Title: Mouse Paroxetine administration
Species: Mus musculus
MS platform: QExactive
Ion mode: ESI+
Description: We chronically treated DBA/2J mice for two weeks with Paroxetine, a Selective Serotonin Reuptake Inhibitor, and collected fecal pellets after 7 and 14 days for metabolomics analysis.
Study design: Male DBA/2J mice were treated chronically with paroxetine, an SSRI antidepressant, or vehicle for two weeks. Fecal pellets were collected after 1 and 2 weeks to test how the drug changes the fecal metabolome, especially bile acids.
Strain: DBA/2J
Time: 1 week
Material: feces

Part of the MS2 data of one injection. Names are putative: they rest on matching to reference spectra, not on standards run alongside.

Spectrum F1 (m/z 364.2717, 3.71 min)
Major: 57.0705 [C4H9+] / 81.0702 [C6H9+] / 95.0857 [C7H11+] / 109.1014 [C8H13+] / 149.0238 / 275.2002 [C18H27O2+] / 293.2109 [C18H29O3+] / 294.2138 / 311.2214 [C18H31O4+] / 329.2118
Minor: 67.0546 [C5H7+] / 70.0657 / 72.0811 / 84.0809 / 93.0700 [C7H9+] / 107.0858 [C8H11+] / 119.0853 [C9H11+] / 121.1013 [C9H13+] / 133.1014 [C10H13+] / 145.1013 [C11H13+] / 147.1171 [C11H15+] / 149.0965 [C10H13O+] / 161.1324 [C12H17+] / 167.0703 [C9H11O3+] / 167.1070 [C10H15O2+] / 257.1902 / 265.2162 [C17H29O2+] / 301.1793
-> Ion C18H38NO6+, likely [M+NH4]+ of C18H34O6; structure open. Likely class: Fatty Acyls. (p = 0.94).
Possible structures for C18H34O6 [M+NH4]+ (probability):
  Phloionic acid, O=C(O)CCCCCCCC(O)C(O)CCCCCCCC(=O)O, p=0.46
  not listed, p=0.54

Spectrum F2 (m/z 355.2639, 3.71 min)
Major: 159.1172 [C12H15+] / 213.1642 [C16H21+] / 355.2654 [C24H35O2+ (precursor)]
Minor: 81.0702 [C6H9+] / 93.0701 [C7H9+] / 95.0857 [C7H11+] / 101.0599 [C5H9O2+] / 105.0701 [C8H9+] / 107.0857 [C8H11+] / 109.1014 [C8H13+] / 119.0857 [C9H11+] / 121.1013 [C9H13+] / 131.0857 [C10H11+] / 133.1014 [C10H13+] / 135.1171 [C10H15+] / 145.1014 [C11H13+] / 147.1171 [C11H15+] / 161.1328 [C12H17+] / 173.1328 [C13H17+] / 185.1329 [C14H17+] / 199.1483 [C15H19+] / 215.1800 [C16H23+] / 227.1442 [C16H19O+] / 227.1797 [C17H23+] / 241.1955 [C18H25+] / 245.1541 [C16H21O2+] / 319.2428 [C24H31+] / 337.2530 [C24H33O+]
-> Ion formula C24H35O2+; adduct and structure open. Likely class: Steroids and steroid derivatives. Possibly formed in the source. (p = 1.00)

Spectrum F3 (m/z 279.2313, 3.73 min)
Major: 67.0547 [C5H7+] / 69.0703 [C5H9+] / 81.0702 [C6H9+] / 83.0858 [C6H11+] / 93.0700 [C7H9+] / 95.0857 [C7H11+] / 107.0857 [C8H11+] / 109.1014 [C8H13+] / 121.1014 [C9H13+] / 123.1170 [C9H15+] / 135.1170 [C10H15+] / 137.1327 [C10H17+] / 147.1170 [C11H15+] / 261.2214 [C18H29O+] / 279.2318 [C18H31O2+ (precursor)]
Minor: 55.0548 [C4H7+] / 79.0545 [C6H7+] / 97.1013 [C7H13+] / 105.0701 [C8H9+] / 119.0856 [C9H11+] / 131.0858 [C10H11+] / 133.1013 [C10H13+] / 145.1012 [C11H13+] / 149.0236 / 149.1327 [C11H17+] / 161.1327 [C12H17+] / 243.2110 [C18H27+] / 262.2246
-> Ion formula C18H31O2+; adduct and structure open. Likely class: Fatty Acyls. (p = 1.00)

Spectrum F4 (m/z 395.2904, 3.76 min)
Major: 70.0655 [C4H8N+] / 87.0919 [C4H11N2+] / 88.0759 [C4H10NO+] / 189.1126 [C9H17O4+] / 330.2428 [C21H32NO2+] / 359.2701 [C22H35N2O2+] / 377.2794 [C22H37N2O3+] / 395.2914 [C22H39N2O4+ (precursor)]
Minor: 67.0547 [C5H7+] / 69.0703 [C5H9+] / 81.0703 [C6H9+] / 83.0858 [C6H11+] / 95.0857 [C7H11+] / 97.1014 [C7H13+] / 107.0858 [C8H11+] / 109.1012 [C8H13+] / 119.0857 [C9H11+] / 125.0963 [C8H13O+] / 169.0976 [C8H13N2O2+] / 221.1906 [C15H25O+] / 227.1801 / 245.1909 [C17H25O+] / 255.1741 / 277.2159 [C18H29O2+] / 312.2322 [C21H30NO+] / 348.2534 [C21H34NO3+] / 377.2318 / 378.2833
-> Ion formula C22H39N2O4+; adduct and structure open. (p = 0.99)

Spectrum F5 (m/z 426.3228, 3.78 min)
Major: 177.0550 / 355.2640 [C24H35O2+] / 356.2669 / 373.2745 [C24H37O3+] / 374.2774
Minor: 81.0703 [C6H9+] / 93.0700 [C7H9+] / 95.0857 [C7H11+] / 107.0858 [C8H11+] / 109.1013 / 119.0856 [C9H11+] / 121.1013 [C9H13+] / 133.1015 [C10H13+] / 135.1169 [C10H15+] / 145.0285 / 145.1016 [C11H13+] / 147.0441 / 147.1174 [C11H15+] / 159.1172 [C12H15+] / 161.1329 [C12H17+] / 207.1384 / 211.1485 / 213.1638 [C16H21+] / 227.1795 [C17H23+] / 231.1749 / 247.1690 / 261.1855 / 353.2476
-> C24H40O5, [M+NH4]+: cholic acid or an isomer (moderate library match). OC1CCC2(C)C(C1)CC(O)C1C2CC(O)C2(C)C(C(C)CCC(=O)O)CCC12. (Steroids and steroid derivatives)

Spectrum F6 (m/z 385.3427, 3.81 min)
Major: 72.0812 [C4H10N+] / 350.3047 [C22H40NO2+] / 367.3321 [C22H43N2O2+] / 385.3428 [C22H45N2O3+ (precursor)]
Minor: 59.0497 / 67.0547 [C5H7+] / 69.0703 [C5H9+] / 70.0654 [C4H8N+] / 73.0843 / 81.0702 [C6H9+] / 84.0811 / 86.0968 / 87.0442 / 89.1074 [C4H13N2+] / 90.0912 / 93.0700 / 95.0858 [C7H11+] / 107.0857 [C8H11+] / 109.1011 [C8H13+] / 119.0851 / 121.1010 [C9H13+] / 123.1173 / 133.1013 / 137.0960 / 332.2942 [C22H38NO+] / 349.3236 [C22H41N2O+] / 351.3091 / 368.3145 [C22H42NO3+]
-> Ion C22H45N2O3+, likely [M+H]+ of C22H44N2O3; structure open. (p = 0.94)

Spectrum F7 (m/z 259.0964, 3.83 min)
Major: 121.0650 [C8H9O+ from *C(C)c1ccc(O)cc1] / 149.0600 [C9H9O2+ from *C(=O)C(C)c1ccc(O)cc1] / 165.0550 [C9H9O3+ from *C(C)C(=O)c1ccc(O)cc1O]
Minor: 119.0493 / 122.0682 / 137.0599 [C8H9O2+] / 150.0634 / 166.0586 / 213.0913 [C14H13O2+] / 241.0859 / 259.0958 [C15H15O4+ (precursor)]
-> Best structure, with high confidence: O-Desmethylangolensin, CC(C(=O)c1ccc(O)cc1O)c1ccc(O)cc1 (C15H14O4, [M+H]+). Likely class: Stilbenes. (p = 0.97).
Possible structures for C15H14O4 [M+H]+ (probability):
  O-Desmethylangolensin, CC(C(=O)c1ccc(O)cc1O)c1ccc(O)cc1, p=0.97
  not listed, p=0.03

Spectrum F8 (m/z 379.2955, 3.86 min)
Major: 72.0812 [C4H10N+] / 361.2859 [C22H37N2O2+] / 379.2957 [C22H39N2O3+ (precursor)]
Minor: 67.0547 [C5H7+] / 69.0704 [C5H9+] / 70.0656 [C4H8N+] / 71.0689 / 81.0702 [C6H9+] / 87.0918 [C4H11N2+] / 93.0700 [C7H9+] / 95.0857 [C7H11+] / 97.0650 [C6H9O+] / 98.0602 [C5H8NO+] / 107.0856 [C8H11+] / 109.1013 [C8H13+] / 113.0599 [C6H9O2+] / 119.0857 [C9H11+] / 133.1013 [C10H13+] / 154.0863 [C8H12NO2+] / 203.1796 [C15H23+] / 227.1800 / 245.1904 [C17H25O+] / 255.1742 / 344.2586 [C22H34NO2+] / 345.2623 / 360.2732 / 362.2673 [C22H36NO3+] / 363.2724
-> Ion C22H39N2O3+, likely [M+H]+ of C22H38N2O3; structure open. (p = 0.84)

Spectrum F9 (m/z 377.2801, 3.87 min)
Major: 70.0656 [C4H8N+] / 87.0919 [C4H11N2+] / 88.0759 [C4H10NO+] / 359.2698 [C22H35N2O2+] / 377.2813 [C22H37N2O3+ (precursor)]
Minor: 58.0657 / 67.0547 [C5H7+] / 69.0703 / 71.0688 / 81.0702 [C6H9+] / 95.0856 [C7H11+] / 109.1013 [C8H13+] / 123.1169 [C9H15+] / 147.0808 [C10H11O+] / 151.0757 [C9H11O2+] / 157.1018 / 163.0757 [C10H11O2+] / 175.0757 [C11H11O2+] / 175.1122 / 180.1021 / 227.1798 / 245.1902 [C17H25O+] / 255.1745 / 273.1850 [C18H25O2+] / 279.2317 / 330.2429 [C21H32NO2+] / 331.2449 / 360.2693
-> Ion formula C22H37N2O3+; adduct and structure open. (p = 0.91)

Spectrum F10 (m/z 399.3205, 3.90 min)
Major: 58.0657 [C3H8N+] / 70.0656 [C4H8N+] / 81.0702 [C6H9+] / 95.0857 [C7H11+] / 334.2742 [C21H36NO2+] / 363.3015 [C22H39N2O2+] / 364.3063 / 381.3119 [C22H41N2O3+]
Minor: 67.0547 [C5H7+] / 86.0603 [C4H8NO+] / 87.0920 [C4H11N2+] / 88.0759 [C4H10NO+] / 93.0701 / 109.1013 [C8H13+] / 121.1014 [C9H13+] / 123.1169 [C9H15+] / 126.0916 [C7H12NO+] / 133.1015 [C10H13+] / 135.1171 [C10H15+] / 137.1326 / 149.1327 [C11H17+] / 154.0865 [C8H12NO2+] / 161.1327 / 231.2115 / 259.2053 / 316.2639 [C21H34NO+] / 335.2765 / 382.3149
-> Ion C22H43N2O4+, likely [M+H]+ of C22H42N2O4; structure open. (p = 0.92)

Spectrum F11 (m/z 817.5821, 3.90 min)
Major: 159.1171 [C12H15+] / 337.2527 [C24H33O+] / 355.2639 [C24H35O2+] / 356.2671 / 373.2744 [C24H37O3+]
Minor: 81.0702 [C6H9+] / 95.0857 [C7H11+] / 105.0700 / 107.0857 / 109.1013 [C8H13+] / 121.1014 [C9H13+] / 133.1013 [C10H13+] / 135.1170 [C10H15+] / 145.1014 [C11H13+] / 147.1171 [C11H15+] / 149.1327 [C11H17+] / 161.1327 [C12H17+] / 173.1328 [C13H17+] / 175.1484 / 181.1225 / 193.1226 / 199.1483 [C15H19+] / 207.1382 / 213.1641 [C16H21+] / 241.1952 / 319.2421 [C24H31+] / 338.2560 / 374.2777
-> Ion formula C48H81O10+; adduct and structure open. Likely class: Steroids and steroid derivatives. (p = 1.00).
Possible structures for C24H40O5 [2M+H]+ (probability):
  Muricholic acid, CC(CCC(=O)O)C1CCC2C3C(O)C(O)C4CC(O)CCC4(C)C3CCC12C, p=0.30
  not listed, p=0.70

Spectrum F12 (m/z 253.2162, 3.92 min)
Major: 55.0548 [C4H7+] / 57.0705 [C4H9+] / 67.0547 [C5H7+] / 69.0703 [C5H9+] / 81.0702 [C6H9+] / 83.0858 [C6H11+] / 93.0701 [C7H9+] / 95.0857 [C7H11+] / 97.1014 [C7H13+] / 105.0700 [C8H9+] / 107.0857 [C8H11+] / 109.1014 [C8H13+] / 111.1170 [C8H15+] / 119.0858 [C9H11+] / 121.1014 [C9H13+] / 123.1170 [C9H15+] / 133.1014 [C10H13+] / 135.1170 [C10H15+] / 137.1327 [C10H17+] / 139.1120 [C9H15O+] / 147.1170 / 161.1328 / 217.1956 [C16H25+] / 235.2059 [C16H27O+] / 253.2164 [C16H29O2+ (precursor)]
Minor: 79.0546 [C6H7+] / 151.1120 [C10H15O+] / 165.1277 [C11H17O+]
-> Ion formula C16H29O2+; adduct and structure open. Likely class: Fatty Acyls. (p = 1.00)
